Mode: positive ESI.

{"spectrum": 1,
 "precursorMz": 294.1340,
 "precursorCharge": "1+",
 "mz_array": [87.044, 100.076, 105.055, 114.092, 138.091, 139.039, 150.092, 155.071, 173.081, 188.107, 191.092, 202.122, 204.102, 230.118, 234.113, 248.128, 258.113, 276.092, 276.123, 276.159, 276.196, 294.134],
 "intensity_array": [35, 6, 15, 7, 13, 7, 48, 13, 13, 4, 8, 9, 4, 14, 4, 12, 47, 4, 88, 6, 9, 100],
 "ion": ["C4H7O2+", "C5H10NO+ (loss of C10H10O4)", "C4H9O3+ (loss of C11H11NO2)", "C6H12NO+ (loss of C9H8O4)", "C8H12NO+ (loss of C7H8O4)", "C7H7O3+ (loss of C8H13NO2)", "C9H12NO+ (loss of C6H8O4)", "C8H11O3+ (loss of C7H9NO2)", "C8H13O4+ (loss of C7H7NO)", "C12H14NO+ (loss of C3H6O4)", "C8H15O5+ (loss of C7H5N)", "C13H16NO+ (loss of C2H4O4)", "C12H14NO2+ (loss of C3H6O3)", "C14H16NO2+ (loss of CH2O2 + H2O)", "C13H16NO3+ (loss of C2H4O2)", "C14H18NO3+ (loss of CH2O2)", "C15H16NO3+ (loss of 2 H2O)", "", "C15H18NO4+ (loss of H2O)", "", "", "precursor"]}
Annotation: Likely formula C15H19NO5 ([M+H]+, ion C15H20NO5+). Confidence 0.71. Elutes at 300 s.

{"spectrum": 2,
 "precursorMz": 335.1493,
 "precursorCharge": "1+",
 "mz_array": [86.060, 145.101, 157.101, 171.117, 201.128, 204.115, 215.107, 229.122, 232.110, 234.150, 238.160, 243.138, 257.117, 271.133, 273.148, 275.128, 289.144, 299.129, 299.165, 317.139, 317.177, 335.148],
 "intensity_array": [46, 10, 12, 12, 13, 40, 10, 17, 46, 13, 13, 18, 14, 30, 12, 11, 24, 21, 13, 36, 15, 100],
 "ion": ["", "C11H13+ (loss of C7H10O6)", "C12H13+ (loss of C6H10O6)", "C13H15+ (loss of C5H8O6)", "C14H17O+ (loss of C4H6O5)", "C13H16O2+•", "C14H15O2+ (loss of C4H8O4)", "C15H17O2+ (loss of C3H6O4)", "C14H16O3+•", "", "", "C16H19O2+ (loss of C2H4O4)", "C16H17O3+ (loss of C2H6O3)", "C17H19O3+ (loss of CH2O2 + H2O)", "C17H21O3+ (loss of CH2O3)", "C16H19O4+ (loss of C2H4O2)", "C17H21O4+ (loss of CH2O2)", "C18H19O4+ (loss of 2 H2O)", "", "C18H21O5+ (loss of H2O)", "", "precursor"]}
Annotation: Likely formula C18H22O6 ([M+H]+, ion C18H23O6+). Confidence 0.91. Elutes at 318 s.

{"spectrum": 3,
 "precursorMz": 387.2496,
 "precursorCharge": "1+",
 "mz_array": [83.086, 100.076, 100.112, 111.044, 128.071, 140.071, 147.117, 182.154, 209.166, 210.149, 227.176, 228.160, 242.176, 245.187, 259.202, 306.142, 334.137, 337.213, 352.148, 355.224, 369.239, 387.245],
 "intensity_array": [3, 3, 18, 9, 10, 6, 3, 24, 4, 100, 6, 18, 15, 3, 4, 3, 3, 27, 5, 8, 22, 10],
 "ion": ["", "", "C6H14N+", "C6H7O2+", "C6H10NO2+", "C7H10NO2+", "", "C11H20NO+", "C12H21N2O+ (loss of C7H14O5)", "C12H20NO2+ (loss of C7H15NO4)", "C12H23N2O2+ (loss of C7H12O4)", "C12H22NO3+ (loss of C7H13NO3)", "C13H24NO3+ (loss of C6H11NO3)", "", "C13H27N2O3+ (loss of C6H8O3)", "", "", "C18H29N2O4+ (loss of CH6O2)", "", "", "C19H33N2O5+ (loss of H2O)", "precursor"]}
Annotation: Likely formula C19H34N2O6 ([M+H]+, ion C19H35N2O6+). Confidence 0.99. Elutes at 324 s.

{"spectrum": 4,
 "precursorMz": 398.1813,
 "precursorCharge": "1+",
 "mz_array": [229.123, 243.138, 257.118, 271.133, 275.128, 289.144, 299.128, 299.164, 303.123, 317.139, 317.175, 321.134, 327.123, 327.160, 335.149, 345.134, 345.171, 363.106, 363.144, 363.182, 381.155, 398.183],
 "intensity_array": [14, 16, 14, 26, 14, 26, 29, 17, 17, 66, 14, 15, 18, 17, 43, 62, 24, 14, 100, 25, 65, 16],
 "ion": ["C15H17O2+ (loss of C4H11NO6)", "C16H19O2+ (loss of C3H9NO6)", "C16H17O3+ (loss of C3H11NO5)", "C17H19O3+ (loss of C2H9NO5)", "C16H19O4+ (loss of C3H9NO4)", "C17H21O4+ (loss of C2H7NO4)", "C18H19O4+ (loss of CH9NO4)", "", "C17H19O5+ (loss of C2H9NO3)", "C18H21O5+ (loss of CH7NO3)", "", "C17H21O6+ (loss of C2H7NO2)", "C19H19O5+ (loss of H9NO3)", "", "C18H23O6+ (loss of CH5NO2)", "C19H21O6+ (loss of 2 H2O + NH3)", "", "", "C19H23O7+ (loss of H2O + NH3)", "", "C19H25O8+ (loss of NH3)", "precursor"]}
Annotation: Ion formula C19H28NO8+; adduct and structure open. Confidence 1.00. Elutes at 303 s.

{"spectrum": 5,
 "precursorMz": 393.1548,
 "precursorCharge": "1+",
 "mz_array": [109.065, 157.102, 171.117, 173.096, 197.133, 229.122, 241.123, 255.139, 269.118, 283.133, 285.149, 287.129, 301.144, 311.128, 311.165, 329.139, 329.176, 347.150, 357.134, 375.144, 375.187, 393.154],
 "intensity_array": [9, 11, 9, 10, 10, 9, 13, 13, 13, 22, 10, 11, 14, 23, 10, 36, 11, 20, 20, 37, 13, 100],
 "ion": ["C7H9O+", "C12H13+", "C13H15+", "C12H13O+", "C15H17+ (loss of C5H8O8)", "C15H17O2+ (loss of C5H8O6)", "C16H17O2+ (loss of C4H8O6)", "C17H19O2+ (loss of C3H6O6)", "C17H17O3+ (loss of C3H8O5)", "C18H19O3+ (loss of C2H6O5)", "C18H21O3+ (loss of C2H4O5)", "C17H19O4+ (loss of C3H6O4)", "C18H21O4+ (loss of C2H4O4)", "C19H19O4+ (loss of CH6O4)", "", "C19H21O5+ (loss of CH2O2 + H2O)", "", "", "C20H21O6+ (loss of 2 H2O)", "C20H23O7+ (loss of H2O)", "", "precursor"]}
Annotation: Ion formula C20H25O8+; adduct and structure open. Confidence 1.00. Elutes at 304 s.

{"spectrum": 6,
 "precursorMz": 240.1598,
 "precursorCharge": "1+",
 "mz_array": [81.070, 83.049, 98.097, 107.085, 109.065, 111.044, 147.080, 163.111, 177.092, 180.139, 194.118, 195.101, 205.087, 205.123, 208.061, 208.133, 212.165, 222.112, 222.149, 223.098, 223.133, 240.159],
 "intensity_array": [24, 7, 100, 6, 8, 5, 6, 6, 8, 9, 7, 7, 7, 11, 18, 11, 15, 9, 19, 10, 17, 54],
 "ion": ["C6H9+ (loss of C7H13NO3)", "C5H7O+ (loss of C8H15NO2)", "C6H12N+ (loss of C7H10O3)", "C8H11+ (loss of C5H11NO3)", "C7H9O+ (loss of C6H13NO2)", "C6H7O2+ (loss of C7H15NO)", "C10H11O+ (loss of C3H11NO2)", "C11H15O+ (loss of C2H7NO2)", "C11H13O2+ (loss of C2H9NO)", "C11H18NO+ (loss of C2H4O2)", "C11H16NO2+ (loss of C2H6O)", "C11H15O3+ (loss of C2H7N)", "", "C13H17O2+ (loss of H2O + NH3)", "", "C12H18NO2+ (loss of CH4O)", "C12H22NO2+ (loss of CO)", "", "C13H20NO2+ (loss of H2O)", "", "C13H19O3+ (loss of NH3)", "precursor"]}
Annotation: Ion formula C13H22NO3+; adduct and structure open. Confidence 0.97. Elutes at 308 s.

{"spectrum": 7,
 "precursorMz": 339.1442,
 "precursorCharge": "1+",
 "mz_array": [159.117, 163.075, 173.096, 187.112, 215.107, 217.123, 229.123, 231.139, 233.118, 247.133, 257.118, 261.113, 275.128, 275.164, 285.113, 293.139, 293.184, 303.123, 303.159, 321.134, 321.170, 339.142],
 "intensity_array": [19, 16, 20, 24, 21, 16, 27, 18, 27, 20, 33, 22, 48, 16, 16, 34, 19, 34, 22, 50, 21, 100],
 "ion": ["C12H15+ (loss of C5H8O7)", "C10H11O2+ (loss of C7H12O5)", "C12H13O+ (loss of C5H10O6)", "C13H15O+ (loss of C4H8O6)", "C14H15O2+ (loss of C3H8O5)", "C14H17O2+ (loss of C3H6O5)", "C15H17O2+ (loss of C2H6O5)", "C15H19O2+ (loss of C2H4O5)", "C14H17O3+ (loss of C3H6O4)", "C15H19O3+ (loss of C2H4O4)", "C16H17O3+ (loss of CH6O4)", "C15H17O4+ (loss of C2H6O3)", "C16H19O4+ (loss of CH2O2 + H2O)", "", "C17H17O4+ (loss of 3 H2O)", "C16H21O5+ (loss of CH2O2)", "", "C17H19O5+ (loss of 2 H2O)", "", "C17H21O6+ (loss of H2O)", "", "precursor"]}
Annotation: Ion formula C17H23O7+; adduct and structure open. Confidence 1.00. Elutes at 315 s.

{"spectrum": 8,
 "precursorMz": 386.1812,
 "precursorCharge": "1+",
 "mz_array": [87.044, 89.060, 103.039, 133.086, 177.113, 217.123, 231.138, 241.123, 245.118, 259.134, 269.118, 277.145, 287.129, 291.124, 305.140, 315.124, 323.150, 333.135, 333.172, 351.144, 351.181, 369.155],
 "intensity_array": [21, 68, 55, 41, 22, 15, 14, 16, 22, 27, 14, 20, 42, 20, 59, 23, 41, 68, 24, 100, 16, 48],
 "ion": ["C4H7O2+", "C4H9O2+", "C4H7O3+", "C6H13O3+", "C8H17O4+", "C14H17O2+ (loss of C4H11NO6)", "C15H19O2+ (loss of C3H9NO6)", "C16H17O2+ (loss of C2H11NO6)", "C15H17O3+ (loss of C3H11NO5)", "", "C17H17O3+ (loss of CH11NO5)", "", "C17H19O4+ (loss of CH9NO4)", "", "", "", "", "", "", "C18H23O7+ (loss of H2O + NH3)", "", "C18H25O8+ (loss of NH3)"]}
Annotation: Likely formula C18H24O8 ([M+NH4]+, ion C18H28NO8+). Confidence 0.99. Elutes at 305 s.

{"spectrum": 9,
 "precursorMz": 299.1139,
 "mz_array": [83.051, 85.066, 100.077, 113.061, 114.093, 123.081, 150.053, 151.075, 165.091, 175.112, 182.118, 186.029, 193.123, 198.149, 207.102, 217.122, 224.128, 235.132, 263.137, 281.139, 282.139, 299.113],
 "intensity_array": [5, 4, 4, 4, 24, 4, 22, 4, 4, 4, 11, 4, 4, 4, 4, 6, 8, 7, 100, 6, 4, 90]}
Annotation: Unassigned. Elutes at 303 s.

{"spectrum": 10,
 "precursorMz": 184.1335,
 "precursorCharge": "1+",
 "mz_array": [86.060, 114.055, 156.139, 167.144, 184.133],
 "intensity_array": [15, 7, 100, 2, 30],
 "ion": ["C4H8NO+ (loss of C6H10O)", "C5H8NO2+ (loss of C5H10)", "C9H18NO+ (loss of CO)", "", "precursor"]}
Annotation: Ion formula C10H18NO2+; adduct and structure open. Confidence 1.00. Elutes at 316 s.

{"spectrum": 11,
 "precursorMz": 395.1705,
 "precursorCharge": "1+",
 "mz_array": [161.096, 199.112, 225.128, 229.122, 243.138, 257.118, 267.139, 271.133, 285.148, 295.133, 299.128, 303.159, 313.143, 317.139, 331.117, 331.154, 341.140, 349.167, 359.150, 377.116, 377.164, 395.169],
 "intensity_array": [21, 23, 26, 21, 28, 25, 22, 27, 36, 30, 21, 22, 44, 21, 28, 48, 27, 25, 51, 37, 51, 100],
 "ion": ["C11H13O+", "C14H15O+ (loss of C6H12O7)", "C16H17O+ (loss of C4H10O7)", "C15H17O2+ (loss of C5H10O6)", "C16H19O2+ (loss of C4H8O6)", "C16H17O3+ (loss of C4H10O5)", "", "C17H19O3+ (loss of C3H8O5)", "C18H21O3+ (loss of C2H6O5)", "C19H19O3+ (loss of CH8O5)", "C18H19O4+ (loss of C2H8O4)", "C18H23O4+ (loss of C2H4O4)", "C19H21O4+ (loss of CH6O4)", "C18H21O5+ (loss of C2H6O3)", "C18H19O6+ (loss of C2H8O2)", "C19H23O5+ (loss of CH2O2 + H2O)", "", "", "C20H23O6+ (loss of 2 H2O)", "", "", "precursor"]}
Annotation: Likely formula C20H26O8 ([M+H]+, ion C20H27O8+). Class: Prenol lipids. Confidence 0.94. Elutes at 303 s.

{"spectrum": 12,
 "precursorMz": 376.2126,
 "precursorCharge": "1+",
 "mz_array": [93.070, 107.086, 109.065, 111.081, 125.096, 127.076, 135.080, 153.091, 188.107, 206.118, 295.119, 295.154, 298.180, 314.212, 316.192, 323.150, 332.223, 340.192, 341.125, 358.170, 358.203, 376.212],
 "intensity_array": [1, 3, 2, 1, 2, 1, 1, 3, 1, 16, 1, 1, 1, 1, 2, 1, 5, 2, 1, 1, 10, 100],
 "ion": ["C7H9+", "C8H11+", "C7H9O+", "C7H11O+", "C8H13O+", "C7H11O2+", "C9H11O+", "C9H13O2+", "C12H14NO+ (loss of C9H16O4)", "C12H16NO2+ (loss of C9H14O3)", "", "C16H23O5+ (loss of C5H7N)", "C19H24NO2+ (loss of C2H6O3)", "C20H28NO2+ (loss of CH2O3)", "", "", "C20H30NO3+ (loss of CO2)", "C21H26NO3+ (loss of 2 H2O)", "", "", "", "precursor"]}
Annotation: Ion formula C21H30NO5+; adduct and structure open. Confidence 1.00. Elutes at 301 s.

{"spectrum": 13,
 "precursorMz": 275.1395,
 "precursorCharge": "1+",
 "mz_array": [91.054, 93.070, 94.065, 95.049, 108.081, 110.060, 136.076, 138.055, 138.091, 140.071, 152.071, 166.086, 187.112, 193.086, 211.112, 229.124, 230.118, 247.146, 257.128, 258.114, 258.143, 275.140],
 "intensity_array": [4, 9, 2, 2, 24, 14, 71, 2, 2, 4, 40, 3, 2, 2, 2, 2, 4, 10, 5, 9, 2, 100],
 "ion": ["C7H7+ (loss of C8H12N2O3)", "C7H9+ (loss of C8H10N2O3)", "", "", "C7H10N+ (loss of C8H9NO3)", "C6H8NO+ (loss of C9H11NO2)", "C8H10NO+ (loss of C7H9NO2)", "", "", "C7H10NO2+ (loss of C8H9NO)", "C8H10NO2+ (loss of C7H9NO)", "C9H12NO2+ (loss of C6H7NO)", "", "", "", "", "C14H16NO2+ (loss of CH3NO)", "", "C15H17N2O2+ (loss of H2O)", "", "", "precursor"]}
Annotation: Likely formula C15H18N2O3 ([M+H]+, ion C15H19N2O3+). Confidence 0.97. Elutes at 323 s.

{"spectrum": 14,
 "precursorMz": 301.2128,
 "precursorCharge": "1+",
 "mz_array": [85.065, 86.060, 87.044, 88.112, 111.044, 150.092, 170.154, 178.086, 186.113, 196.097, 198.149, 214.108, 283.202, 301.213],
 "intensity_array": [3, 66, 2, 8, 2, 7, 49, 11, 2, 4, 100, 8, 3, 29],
 "ion": ["", "C4H8NO+", "", "C5H14N+", "", "C9H12NO+ (loss of C6H17NO3)", "C10H20NO+ (loss of C5H9NO3)", "", "", "", "C11H20NO2+ (loss of C4H9NO2)", "C10H16NO4+ (loss of C5H13N)", "", "precursor"]}
Annotation: Likely formula C15H28N2O4 ([M+H]+, ion C15H29N2O4+). Class: Carboxylic acids and derivatives. Confidence 1.00. Elutes at 322 s.
Ranked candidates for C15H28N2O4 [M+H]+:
  13% CCCCCNC(=O)CCCCC(=O)NCCCC(=O)O (in silico)
  87% something else

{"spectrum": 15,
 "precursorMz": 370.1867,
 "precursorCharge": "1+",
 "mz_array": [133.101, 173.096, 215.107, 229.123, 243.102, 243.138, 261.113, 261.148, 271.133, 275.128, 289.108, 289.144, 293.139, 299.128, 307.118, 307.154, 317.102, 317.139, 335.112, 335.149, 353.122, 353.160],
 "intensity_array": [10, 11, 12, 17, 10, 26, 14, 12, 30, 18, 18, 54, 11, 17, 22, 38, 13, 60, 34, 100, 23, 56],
 "ion": ["C10H13+", "C12H13O+ (loss of C6H15NO6)", "", "C15H17O2+ (loss of C3H11NO5)", "C15H15O3+ (loss of C3H13NO4)", "C16H19O2+ (loss of C2H9NO5)", "C15H17O4+ (loss of C3H11NO3)", "C16H21O3+ (loss of C2H7NO4)", "C17H19O3+ (loss of CH9NO4)", "C16H19O4+ (loss of C2H9NO3)", "C16H17O5+ (loss of C2H11NO2)", "C17H21O4+ (loss of CH7NO3)", "C16H21O5+ (loss of C2H7NO2)", "C18H19O4+ (loss of H9NO3)", "C16H19O6+ (loss of C2H9NO)", "C17H23O5+ (loss of CH5NO2)", "", "C18H21O5+ (loss of 2 H2O + NH3)", "", "C18H23O6+ (loss of H2O + NH3)", "", "C18H25O7+ (loss of NH3)"]}
Annotation: Likely formula C18H24O7 ([M+NH4]+, ion C18H28NO7+). Confidence 0.98. Elutes at 314 s.

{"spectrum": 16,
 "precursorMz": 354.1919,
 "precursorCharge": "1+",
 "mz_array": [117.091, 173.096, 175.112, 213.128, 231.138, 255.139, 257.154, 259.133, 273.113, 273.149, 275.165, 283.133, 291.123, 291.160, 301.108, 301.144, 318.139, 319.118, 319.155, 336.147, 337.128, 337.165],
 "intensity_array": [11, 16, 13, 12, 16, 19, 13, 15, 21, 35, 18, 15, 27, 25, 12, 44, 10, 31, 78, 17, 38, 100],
 "ion": ["C6H13O2+", "C12H13O+ (loss of C6H15NO5)", "C12H15O+ (loss of C6H13NO5)", "C15H17O+ (loss of C3H11NO5)", "C15H19O2+ (loss of C3H9NO4)", "C17H19O2+ (loss of CH9NO4)", "C17H21O2+ (loss of CH7NO4)", "C16H19O3+ (loss of C2H9NO3)", "C16H17O4+ (loss of C2H11NO2)", "C17H21O3+ (loss of CH7NO3)", "C17H23O3+ (loss of CH5NO3)", "C18H19O3+ (loss of H9NO3)", "C16H19O5+ (loss of C2H9NO)", "C17H23O4+ (loss of CH5NO2)", "", "C18H21O4+ (loss of 2 H2O + NH3)", "", "", "C18H23O5+ (loss of H2O + NH3)", "", "", "C18H25O6+ (loss of NH3)"]}
Annotation: Ion formula C18H28NO6+; adduct and structure open. Confidence 1.00. Elutes at 323 s.

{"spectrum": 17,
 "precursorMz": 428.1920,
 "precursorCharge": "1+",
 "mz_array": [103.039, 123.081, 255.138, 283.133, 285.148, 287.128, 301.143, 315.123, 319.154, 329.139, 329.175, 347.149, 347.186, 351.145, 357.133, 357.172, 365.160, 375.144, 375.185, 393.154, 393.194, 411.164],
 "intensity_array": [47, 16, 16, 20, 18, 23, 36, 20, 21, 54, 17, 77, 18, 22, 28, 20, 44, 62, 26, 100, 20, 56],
 "ion": ["C4H7O3+", "", "C17H19O2+ (loss of C3H11NO7)", "C18H19O3+ (loss of C2H11NO6)", "C18H21O3+ (loss of C2H9NO6)", "C17H19O4+ (loss of C3H11NO5)", "C18H21O4+ (loss of C2H9NO5)", "C18H19O5+ (loss of C2H11NO4)", "C18H23O5+ (loss of C2H7NO4)", "C19H21O5+ (loss of CH9NO4)", "", "C19H23O6+ (loss of CH7NO3)", "", "", "C20H21O6+ (loss of H9NO3)", "", "C19H25O7+ (loss of CH5NO2)", "C20H23O7+ (loss of 2 H2O + NH3)", "", "C20H25O8+ (loss of H2O + NH3)", "", "C20H27O9+ (loss of NH3)"]}
Annotation: Likely formula C20H26O9 ([M+NH4]+, ion C20H30NO9+). Confidence 0.94. Elutes at 324 s.

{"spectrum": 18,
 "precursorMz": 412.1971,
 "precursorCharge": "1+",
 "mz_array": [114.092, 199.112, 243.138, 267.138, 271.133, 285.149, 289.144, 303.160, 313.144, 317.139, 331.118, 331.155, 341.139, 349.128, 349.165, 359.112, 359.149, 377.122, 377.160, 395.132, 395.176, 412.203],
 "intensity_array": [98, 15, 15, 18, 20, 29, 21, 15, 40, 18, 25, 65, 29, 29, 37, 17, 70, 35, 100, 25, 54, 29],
 "ion": ["", "C14H15O+", "C16H19O2+ (loss of C4H11NO6)", "C18H19O2+ (loss of C2H11NO6)", "C17H19O3+ (loss of C3H11NO5)", "C18H21O3+ (loss of C2H9NO5)", "C17H21O4+ (loss of C3H9NO4)", "C18H23O4+ (loss of C2H7NO4)", "C19H21O4+ (loss of CH9NO4)", "C18H21O5+ (loss of C2H9NO3)", "C18H19O6+ (loss of C2H11NO2)", "C19H23O5+ (loss of CH7NO3)", "C20H21O5+ (loss of H9NO3)", "C18H21O7+ (loss of C2H9NO)", "C19H25O6+ (loss of CH5NO2)", "", "C20H23O6+ (loss of 2 H2O + NH3)", "", "C20H25O7+ (loss of H2O + NH3)", "", "", ""]}
Annotation: Ion formula C20H30NO8+; adduct and structure open. Confidence 1.00. Elutes at 314 s.

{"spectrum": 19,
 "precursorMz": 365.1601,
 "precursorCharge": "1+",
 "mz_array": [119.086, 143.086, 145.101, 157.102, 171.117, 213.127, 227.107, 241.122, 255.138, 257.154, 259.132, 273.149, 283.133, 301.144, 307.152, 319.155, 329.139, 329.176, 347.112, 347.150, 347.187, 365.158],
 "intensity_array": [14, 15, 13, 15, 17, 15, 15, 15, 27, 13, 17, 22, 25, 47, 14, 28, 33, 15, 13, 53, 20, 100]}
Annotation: Unassigned. Elutes at 323 s.

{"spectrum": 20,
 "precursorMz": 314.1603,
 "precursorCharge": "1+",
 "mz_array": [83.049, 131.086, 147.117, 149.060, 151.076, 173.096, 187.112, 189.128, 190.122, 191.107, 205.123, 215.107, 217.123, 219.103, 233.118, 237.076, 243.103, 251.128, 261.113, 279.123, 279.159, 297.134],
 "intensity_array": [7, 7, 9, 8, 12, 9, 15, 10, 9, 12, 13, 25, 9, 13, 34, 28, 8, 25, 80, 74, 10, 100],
 "ion": ["", "C10H11+ (loss of C5H13NO6)", "C11H15+ (loss of C4H9NO6)", "", "C9H11O2+ (loss of C6H13NO4)", "C12H13O+ (loss of C3H11NO5)", "C13H15O+ (loss of C2H9NO5)", "", "", "C12H15O2+ (loss of C3H9NO4)", "C13H17O2+ (loss of C2H7NO4)", "C14H15O2+ (loss of CH9NO4)", "C14H17O2+ (loss of CH7NO4)", "C13H15O3+ (loss of C2H9NO3)", "C14H17O3+ (loss of CH7NO3)", "", "C15H15O3+ (loss of H9NO3)", "C14H19O4+ (loss of CH5NO2)", "C15H17O4+ (loss of 2 H2O + NH3)", "C15H19O5+ (loss of H2O + NH3)", "", "C15H21O6+ (loss of NH3)"]}
Annotation: Level 3: related to the [M+NH4]+ ion of Ambrosic acid, C=C(C(=O)O)C1CC2(C)C(=O)CCC23OC1CC3C, with +O2 (+31.9898 Da). Likely C15H20O6, observed as [M+NH4]+. Treat the relationship as a lead only. Elutes at 313 s.

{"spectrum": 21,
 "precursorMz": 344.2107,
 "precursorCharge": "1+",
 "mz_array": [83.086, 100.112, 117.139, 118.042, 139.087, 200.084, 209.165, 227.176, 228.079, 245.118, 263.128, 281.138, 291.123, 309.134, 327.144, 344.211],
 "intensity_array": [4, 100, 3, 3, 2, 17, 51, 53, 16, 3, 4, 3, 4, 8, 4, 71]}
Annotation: No confident match or formula. Elutes at 312 s.

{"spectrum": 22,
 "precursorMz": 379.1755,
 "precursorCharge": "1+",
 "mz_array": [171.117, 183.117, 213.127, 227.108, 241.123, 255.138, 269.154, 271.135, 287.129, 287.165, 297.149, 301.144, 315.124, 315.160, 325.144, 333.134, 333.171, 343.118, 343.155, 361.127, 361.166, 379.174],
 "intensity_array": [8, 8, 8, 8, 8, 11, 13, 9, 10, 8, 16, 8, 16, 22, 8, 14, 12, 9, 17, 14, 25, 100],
 "ion": ["C13H15+", "C14H15+ (loss of C6H12O7)", "C15H17O+ (loss of C5H10O6)", "C15H15O2+ (loss of C5H12O5)", "C16H17O2+ (loss of C4H10O5)", "C17H19O2+ (loss of C3H8O5)", "C18H21O2+ (loss of C2H6O5)", "", "C17H19O4+ (loss of C3H8O3)", "C18H23O3+ (loss of C2H4O4)", "C19H21O3+ (loss of CH6O4)", "C18H21O4+ (loss of C2H6O3)", "C18H19O5+ (loss of C2H8O2)", "C19H23O4+ (loss of CH2O2 + H2O)", "C20H21O4+ (loss of 3 H2O)", "C18H21O6+ (loss of C2H6O)", "C19H25O5+ (loss of CH2O2)", "", "C20H23O5+ (loss of 2 H2O)", "", "C20H25O6+ (loss of H2O)", "precursor"]}
Annotation: Likely formula C20H26O7 ([M+H]+, ion C20H27O7+). Confidence 0.92. Elutes at 324 s.

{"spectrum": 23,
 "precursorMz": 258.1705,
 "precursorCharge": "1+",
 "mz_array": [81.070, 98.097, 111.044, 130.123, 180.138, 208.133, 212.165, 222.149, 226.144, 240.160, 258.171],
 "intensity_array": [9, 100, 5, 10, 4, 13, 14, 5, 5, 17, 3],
 "ion": ["C6H9+ (loss of C7H15NO4)", "C6H12N+ (loss of C7H12O4)", "C6H7O2+ (loss of C7H17NO2)", "C7H16NO+ (loss of C6H8O3)", "C11H18NO+ (loss of C2H6O3)", "C12H18NO2+ (loss of CH6O2)", "C12H22NO2+ (loss of CH2O2)", "C13H20NO2+ (loss of 2 H2O)", "C12H20NO3+ (loss of CH4O)", "C13H22NO3+ (loss of H2O)", "precursor"]}
Annotation: Likely formula C13H23NO4 ([M+H]+, ion C13H24NO4+). Confidence 0.89. Elutes at 307 s.
Ranked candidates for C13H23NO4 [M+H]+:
  39% 6-[[(1S,2S)-2-methoxycyclohexyl]amino]-6-oxohexanoic acid, COC1CCCCC1NC(=O)CCCCC(=O)O
  7% COC1CC(NC(=O)CCCCC(=O)O)C1(C)C
  54% something else

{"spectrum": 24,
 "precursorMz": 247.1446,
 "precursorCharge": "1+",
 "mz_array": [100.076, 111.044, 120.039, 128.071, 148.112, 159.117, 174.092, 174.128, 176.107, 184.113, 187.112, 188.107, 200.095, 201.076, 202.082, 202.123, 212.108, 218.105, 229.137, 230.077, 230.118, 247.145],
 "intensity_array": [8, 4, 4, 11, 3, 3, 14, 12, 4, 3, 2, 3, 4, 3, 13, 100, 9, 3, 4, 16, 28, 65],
 "ion": ["C5H10NO+ (loss of C9H9NO)", "C6H7O2+ (loss of C8H12N2)", "", "C6H10NO2+ (loss of C8H9N)", "", "", "C11H12NO+ (loss of C3H7NO)", "C12H16N+ (loss of C2H3NO2)", "", "", "", "", "", "", "", "C13H16NO+ (loss of CH3NO)", "C14H14NO+ (loss of H2O + NH3)", "", "", "", "C14H16NO2+ (loss of NH3)", "precursor"]}
Annotation: Ion formula C14H19N2O2+; adduct and structure open. Confidence 1.00. Elutes at 302 s.

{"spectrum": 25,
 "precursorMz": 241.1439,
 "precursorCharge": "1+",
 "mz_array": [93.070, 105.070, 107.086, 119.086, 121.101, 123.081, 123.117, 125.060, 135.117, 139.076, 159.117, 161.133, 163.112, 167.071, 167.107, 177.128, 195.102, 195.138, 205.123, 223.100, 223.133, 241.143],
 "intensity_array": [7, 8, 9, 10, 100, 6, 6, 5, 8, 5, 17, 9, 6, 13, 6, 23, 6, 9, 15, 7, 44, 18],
 "ion": ["C7H9+ (loss of C6H12O4)", "C8H9+ (loss of C5H12O4)", "C8H11+ (loss of C5H10O4)", "C9H11+ (loss of C4H10O4)", "C9H13+ (loss of C4H8O4)", "", "C9H15+ (loss of C4H6O4)", "C7H9O2+ (loss of C6H12O2)", "C10H15+ (loss of C3H6O4)", "C8H11O2+ (loss of C5H10O2)", "C12H15+ (loss of CH6O4)", "C12H17+ (loss of CH4O4)", "C11H15O+ (loss of C2H6O3)", "C9H11O3+ (loss of C4H10O)", "C10H15O2+ (loss of C3H6O2)", "C12H17O+ (loss of CH2O2 + H2O)", "C11H15O3+ (loss of C2H6O)", "C12H19O2+ (loss of CH2O2)", "C13H17O2+ (loss of 2 H2O)", "", "C13H19O3+ (loss of H2O)", "precursor"]}
Annotation: Likely formula C13H20O4 ([M+H]+, ion C13H21O4+). Confidence 0.97. Elutes at 309 s.

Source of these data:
Source given for the study: environmental samples
Instrument: Q Exactive
Run details: extract: PPL solid-phase extraction, methanol eluate; material: seawater dissolved organic matter extract; setting: dark incubation experiment
Dataset: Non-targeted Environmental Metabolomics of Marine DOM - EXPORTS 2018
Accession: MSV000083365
